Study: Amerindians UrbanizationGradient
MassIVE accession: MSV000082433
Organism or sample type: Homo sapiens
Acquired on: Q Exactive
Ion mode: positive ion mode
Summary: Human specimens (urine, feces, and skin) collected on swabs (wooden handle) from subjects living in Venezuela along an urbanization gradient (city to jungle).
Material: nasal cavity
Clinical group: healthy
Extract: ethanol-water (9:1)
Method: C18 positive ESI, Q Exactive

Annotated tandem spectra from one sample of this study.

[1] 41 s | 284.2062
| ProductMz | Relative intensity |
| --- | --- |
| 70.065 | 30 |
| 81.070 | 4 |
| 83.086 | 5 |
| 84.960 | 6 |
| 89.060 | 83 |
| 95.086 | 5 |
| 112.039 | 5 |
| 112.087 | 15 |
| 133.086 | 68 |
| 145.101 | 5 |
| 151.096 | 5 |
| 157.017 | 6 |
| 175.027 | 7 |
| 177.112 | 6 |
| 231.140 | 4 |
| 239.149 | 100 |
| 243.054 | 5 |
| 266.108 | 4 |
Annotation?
Ion formula C12H30NO6+; adduct and structure open. Likely class: Organooxygen compounds. (p = 0.98).
Fragment ions: m/z 239.149 C10H23O6+ (C2H7N lost) | m/z 151.096 C6H15O4+ | m/z 145.101 C11H13+ | m/z 133.086 C6H13O3+ | m/z 95.086 C7H11+ | m/z 89.060 C4H9O2+ | m/z 83.086 C6H11+ | m/z 81.070 C6H9+

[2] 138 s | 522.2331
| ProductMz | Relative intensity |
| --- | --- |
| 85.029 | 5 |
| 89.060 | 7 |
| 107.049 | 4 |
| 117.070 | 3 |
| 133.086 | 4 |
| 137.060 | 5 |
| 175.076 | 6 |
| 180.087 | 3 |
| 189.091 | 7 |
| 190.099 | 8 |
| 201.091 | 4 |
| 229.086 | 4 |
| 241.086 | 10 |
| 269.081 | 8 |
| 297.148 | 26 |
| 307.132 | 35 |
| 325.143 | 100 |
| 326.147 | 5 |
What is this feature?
C26H36NO10+; most likely C26H32O10 as [M+NH4]+. No structure assigned. (p = 0.96).
Fragment ions: m/z 325.143 C20H21O4+ | m/z 297.148 C19H21O3+ | m/z 269.081 C16H13O4+ | m/z 241.086 C15H13O3+ | m/z 201.091 C13H13O2+ | m/z 189.091 C12H13O2+ | m/z 175.076 C11H11O2+ | m/z 137.060 C8H9O2+ | m/z 107.049 C7H7O+ | m/z 89.060 C4H9O2+ | m/z 85.029 C4H5O2+

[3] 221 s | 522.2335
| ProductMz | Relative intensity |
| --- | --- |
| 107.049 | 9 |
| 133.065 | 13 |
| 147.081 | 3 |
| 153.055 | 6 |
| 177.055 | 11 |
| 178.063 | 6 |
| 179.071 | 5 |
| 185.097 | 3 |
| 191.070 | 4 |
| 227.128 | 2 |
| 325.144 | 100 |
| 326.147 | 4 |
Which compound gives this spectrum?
C26H36NO10+; most likely C26H32O10 as [M+NH4]+. No structure assigned. (p = 0.90).
Possible structures for C26H32O10 [M+NH4]+ (probability): Myricatomentoside I, COc1c2ccc(c1OC1OC(CO)C(O)C(O)C1O)CCCCC(=O)CCc1ccc(O)c(c1)O2 15% | COc1cc2ccc1Oc1cc(ccc1O)CCC(OC1OC(CO)C(O)C(O)C1O)CC(=O)CC2 6% | none of these 79%
Fragment ions: m/z 325.144 C20H21O4+ | m/z 179.071 C10H11O3+ | m/z 177.055 C10H9O3+ | m/z 153.055 C8H9O3+ | m/z 133.065 C9H9O+ | m/z 107.049 C7H7O+

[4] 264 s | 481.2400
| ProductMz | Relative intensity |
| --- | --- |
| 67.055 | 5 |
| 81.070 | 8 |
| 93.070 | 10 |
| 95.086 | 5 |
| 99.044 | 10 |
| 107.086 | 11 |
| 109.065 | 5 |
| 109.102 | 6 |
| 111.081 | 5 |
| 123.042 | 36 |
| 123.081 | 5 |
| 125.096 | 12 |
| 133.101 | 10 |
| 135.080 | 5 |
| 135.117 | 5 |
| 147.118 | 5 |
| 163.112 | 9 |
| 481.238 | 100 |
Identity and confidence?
Ion formula C23H38NaO9+; adduct and structure open. Another ion of the same compound would help confirm this. (p = 0.94).
Fragment ions: m/z 481.238 C23H38NaO9+ precursor | m/z 163.112 C11H15O+ | m/z 147.118 C11H15+ | m/z 135.117 C10H15+ | m/z 135.080 C9H11O+ | m/z 133.101 C10H13+ | m/z 123.081 C8H11O+ | m/z 123.042 C5H8NaO2+ | m/z 111.081 C7H11O+ | m/z 109.102 C8H13+ | m/z 109.065 C7H9O+ | m/z 107.086 C8H11+ | m/z 99.044 C5H7O2+ | m/z 95.086 C7H11+ | m/z 93.070 C7H9+ | m/z 81.070 C6H9+ | m/z 67.055 C5H7+

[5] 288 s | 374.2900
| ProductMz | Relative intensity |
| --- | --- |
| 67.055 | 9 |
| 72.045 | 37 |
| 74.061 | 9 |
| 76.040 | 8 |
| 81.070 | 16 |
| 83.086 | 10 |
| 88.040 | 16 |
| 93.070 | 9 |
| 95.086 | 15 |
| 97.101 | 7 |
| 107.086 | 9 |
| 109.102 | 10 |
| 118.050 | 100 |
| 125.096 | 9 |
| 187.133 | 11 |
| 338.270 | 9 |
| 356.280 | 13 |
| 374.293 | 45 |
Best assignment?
C20H40NO5+; most likely C20H39NO5 as [M+H]+. No structure assigned. (p = 0.84).
Fragment ions: m/z 374.293 C20H40NO5+ precursor | m/z 356.280 C20H38NO4+ (H2O lost) | m/z 338.270 C20H36NO3+ (2 H2O lost) | m/z 187.133 C10H19O3+ | m/z 118.050 C4H8NO3+ | m/z 109.102 C8H13+ | m/z 107.086 C8H11+ | m/z 97.101 C7H13+ | m/z 95.086 C7H11+ | m/z 93.070 C7H9+ | m/z 88.040 C3H6NO2+ | m/z 83.086 C6H11+ | m/z 81.070 C6H9+ | m/z 76.040 C2H6NO2+ | m/z 74.061 C3H8NO+ | m/z 72.045 C3H6NO+ | m/z 67.055 C5H7+

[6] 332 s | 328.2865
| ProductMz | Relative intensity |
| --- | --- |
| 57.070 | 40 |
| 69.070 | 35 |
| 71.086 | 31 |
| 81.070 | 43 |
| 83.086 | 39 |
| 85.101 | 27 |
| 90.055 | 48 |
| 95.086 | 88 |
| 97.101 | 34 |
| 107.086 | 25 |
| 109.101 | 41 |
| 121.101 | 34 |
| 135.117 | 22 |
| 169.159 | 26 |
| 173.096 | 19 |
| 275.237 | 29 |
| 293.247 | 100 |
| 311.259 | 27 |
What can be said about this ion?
Ion formula C19H38NO3+; adduct and structure open. (p = 1.00).
Fragment ions: m/z 311.259 C19H35O3+ (NH3 lost) | m/z 293.247 C19H33O2+ (H2O + NH3 lost) | m/z 275.237 C19H31O+ (2 H2O + NH3 lost) | m/z 169.159 C11H21O+ | m/z 135.117 C10H15+ | m/z 109.101 C8H13+ | m/z 107.086 C8H11+ | m/z 97.101 C7H13+ | m/z 95.086 C7H11+ | m/z 85.101 C6H13+ | m/z 83.086 C6H11+ | m/z 81.070 C6H9+ | m/z 71.086 C5H11+ | m/z 69.070 C5H9+ | m/z 57.070 C4H9+

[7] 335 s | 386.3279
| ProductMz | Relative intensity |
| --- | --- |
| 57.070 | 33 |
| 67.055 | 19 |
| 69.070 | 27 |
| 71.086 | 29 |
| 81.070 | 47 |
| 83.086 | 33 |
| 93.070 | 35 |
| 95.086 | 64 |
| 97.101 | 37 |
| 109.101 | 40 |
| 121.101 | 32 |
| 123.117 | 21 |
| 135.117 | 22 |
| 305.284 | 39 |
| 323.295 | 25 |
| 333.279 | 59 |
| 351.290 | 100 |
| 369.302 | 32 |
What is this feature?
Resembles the [M+NH4]+ spectrum of Nephromopsic acid (CCCCCCCCCCCCCC1OC(=O)C(C)C1C(=O)O, m/z 344.2795); the precursor differs by +C3H6. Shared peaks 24, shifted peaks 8. That gives C22H40O4 ([M+NH4]+). Reads as C3H6 more (longer chain). The formula is firmer than the structure.
Fragment ions: m/z 369.302 C22H41O4+ (NH3 lost) | m/z 351.290 C22H39O3+ (H2O + NH3 lost) | m/z 333.279 C22H37O2+ (2 H2O + NH3 lost) | m/z 323.295 C21H39O2+ (CH5NO2 lost) | m/z 305.284 C21H37O+ (CH7NO3 lost) | m/z 135.117 C10H15+ | m/z 123.117 C9H15+ | m/z 109.101 C8H13+ | m/z 97.101 C7H13+ | m/z 95.086 C7H11+ | m/z 93.070 C7H9+ | m/z 83.086 C6H11+ | m/z 81.070 C6H9+ | m/z 71.086 C5H11+ | m/z 69.070 C5H9+ | m/z 67.055 C5H7+ | m/z 57.070 C4H9+

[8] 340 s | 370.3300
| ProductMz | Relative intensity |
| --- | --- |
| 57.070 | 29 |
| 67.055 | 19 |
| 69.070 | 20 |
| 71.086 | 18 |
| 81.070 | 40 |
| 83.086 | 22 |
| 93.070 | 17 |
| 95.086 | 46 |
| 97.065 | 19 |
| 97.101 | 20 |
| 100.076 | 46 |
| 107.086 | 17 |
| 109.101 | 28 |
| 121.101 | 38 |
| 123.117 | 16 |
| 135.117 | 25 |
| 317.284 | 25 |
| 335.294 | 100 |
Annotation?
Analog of FA 18:1 amide; mass difference +88.0524, +C4H8O2. (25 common, 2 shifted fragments) Formula C22H43NO3, [M+H]+. The scaffold is a hypothesis.
Fragment ions: m/z 335.294 C22H39O2+ (H2O + NH3 lost) | m/z 135.117 C10H15+ | m/z 123.117 C9H15+ | m/z 109.101 C8H13+ | m/z 107.086 C8H11+ | m/z 100.076 C5H10NO+ | m/z 97.101 C7H13+ | m/z 97.065 C6H9O+ | m/z 95.086 C7H11+ | m/z 93.070 C7H9+ | m/z 83.086 C6H11+ | m/z 81.070 C6H9+ | m/z 71.086 C5H11+ | m/z 69.070 C5H9+ | m/z 67.055 C5H7+ | m/z 57.070 C4H9+

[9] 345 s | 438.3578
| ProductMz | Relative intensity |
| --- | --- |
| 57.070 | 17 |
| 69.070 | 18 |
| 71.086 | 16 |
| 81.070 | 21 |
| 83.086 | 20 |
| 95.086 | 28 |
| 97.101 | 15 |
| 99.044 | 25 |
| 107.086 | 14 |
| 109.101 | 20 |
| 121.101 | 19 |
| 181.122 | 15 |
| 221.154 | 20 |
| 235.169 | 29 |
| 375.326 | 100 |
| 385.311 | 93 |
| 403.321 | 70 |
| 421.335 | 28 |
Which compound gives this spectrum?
C26H48NO4+; most likely C26H44O4 as [M+NH4]+. No structure assigned. (p = 0.97).
Fragment ions: m/z 403.321 C26H43O3+ (H2O + NH3 lost) | m/z 385.311 C26H41O2+ (2 H2O + NH3 lost) | m/z 375.326 C25H43O2+ (CH5NO2 lost) | m/z 235.169 C15H23O2+ | m/z 221.154 C14H21O2+ | m/z 181.122 C11H17O2+ | m/z 109.101 C8H13+ | m/z 107.086 C8H11+ | m/z 99.044 C5H7O2+ | m/z 97.101 C7H13+ | m/z 95.086 C7H11+ | m/z 83.086 C6H11+ | m/z 81.070 C6H9+ | m/z 71.086 C5H11+ | m/z 69.070 C5H9+ | m/z 57.070 C4H9+

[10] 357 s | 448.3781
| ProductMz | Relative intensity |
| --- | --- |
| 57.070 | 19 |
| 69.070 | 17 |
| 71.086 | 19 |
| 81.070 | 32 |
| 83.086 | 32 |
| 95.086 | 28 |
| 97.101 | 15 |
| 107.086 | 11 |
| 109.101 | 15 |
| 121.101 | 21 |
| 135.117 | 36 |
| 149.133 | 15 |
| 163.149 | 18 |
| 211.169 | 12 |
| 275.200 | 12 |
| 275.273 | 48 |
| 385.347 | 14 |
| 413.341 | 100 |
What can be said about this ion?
Ion formula probably C28H50NO3+. (p = 0.77).
Fragment ions: m/z 413.341 C28H45O2+ (H2O + NH3 lost) | m/z 385.347 C27H45O+ (CH5NO2 lost) | m/z 275.273 C20H35+ | m/z 275.200 C18H27O2+ | m/z 211.169 C13H23O2+ | m/z 163.149 C12H19+ | m/z 149.133 C11H17+ | m/z 135.117 C10H15+ | m/z 109.101 C8H13+ | m/z 107.086 C8H11+ | m/z 97.101 C7H13+ | m/z 95.086 C7H11+ | m/z 83.086 C6H11+ | m/z 81.070 C6H9+ | m/z 71.086 C5H11+ | m/z 69.070 C5H9+ | m/z 57.070 C4H9+

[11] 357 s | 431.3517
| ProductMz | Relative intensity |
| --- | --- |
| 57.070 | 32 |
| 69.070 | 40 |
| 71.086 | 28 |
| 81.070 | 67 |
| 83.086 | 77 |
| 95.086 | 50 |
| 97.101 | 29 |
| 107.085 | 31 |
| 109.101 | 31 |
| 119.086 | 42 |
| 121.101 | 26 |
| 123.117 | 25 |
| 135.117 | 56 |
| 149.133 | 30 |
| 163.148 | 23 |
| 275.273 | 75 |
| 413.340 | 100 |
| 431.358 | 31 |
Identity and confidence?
Level 3: related to the [M+H-H2O]+ ion of 24(S)-hydroxycholesterol, CC(C)C(O)CCC(C)C1CCC2C3CC=C4CC(O)CCC4(C)C3CCC12C, with +CH2O2 (+46.0055 Da). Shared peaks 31, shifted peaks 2. That gives C28H47O3+. The scaffold is a hypothesis.
Fragment ions: m/z 413.340 C28H45O2+ (H2O lost) | m/z 163.148 C12H19+ | m/z 149.133 C11H17+ | m/z 135.117 C10H15+ | m/z 123.117 C9H15+ | m/z 119.086 C9H11+ | m/z 109.101 C8H13+ | m/z 107.085 C8H11+ | m/z 97.101 C7H13+ | m/z 95.086 C7H11+ | m/z 83.086 C6H11+ | m/z 81.070 C6H9+ | m/z 69.070 C5H9+ | m/z 57.070 C4H9+

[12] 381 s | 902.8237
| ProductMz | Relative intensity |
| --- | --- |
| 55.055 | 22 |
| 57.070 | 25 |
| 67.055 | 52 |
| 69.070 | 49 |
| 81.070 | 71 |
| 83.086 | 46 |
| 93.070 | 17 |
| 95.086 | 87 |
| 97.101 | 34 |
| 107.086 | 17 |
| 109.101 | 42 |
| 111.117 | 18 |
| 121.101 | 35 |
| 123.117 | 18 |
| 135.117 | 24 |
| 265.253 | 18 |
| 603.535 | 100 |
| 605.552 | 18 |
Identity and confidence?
C57H108NO6+; most likely C57H104O6 as [M+NH4]+. No structure assigned. Likely class: Glycerolipids. (p = 0.97).
Fragment ions: m/z 605.552 C39H73O4+ | m/z 603.535 C39H71O4+ | m/z 265.253 C18H33O+ | m/z 135.117 C10H15+ | m/z 123.117 C9H15+ | m/z 111.117 C8H15+ | m/z 109.101 C8H13+ | m/z 107.086 C8H11+ | m/z 97.101 C7H13+ | m/z 95.086 C7H11+ | m/z 93.070 C7H9+ | m/z 83.086 C6H11+ | m/z 81.070 C6H9+ | m/z 69.070 C5H9+ | m/z 67.055 C5H7+ | m/z 57.070 C4H9+ | m/z 55.055 C4H7+

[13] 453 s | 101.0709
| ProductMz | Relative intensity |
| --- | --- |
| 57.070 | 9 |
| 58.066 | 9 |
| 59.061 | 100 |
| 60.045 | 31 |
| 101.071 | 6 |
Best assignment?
Ion formula C4H9N2O+; adduct and structure open. Likely class: Carboxylic acids and derivatives. (p = 1.00).
Fragment ions: m/z 101.071 C4H9N2O+ precursor | m/z 60.045 C2H6NO+ (C2H3N lost) | m/z 59.061 C2H7N2+ (C2H2O lost) | m/z 58.066 C3H8N+ (HNCO lost)
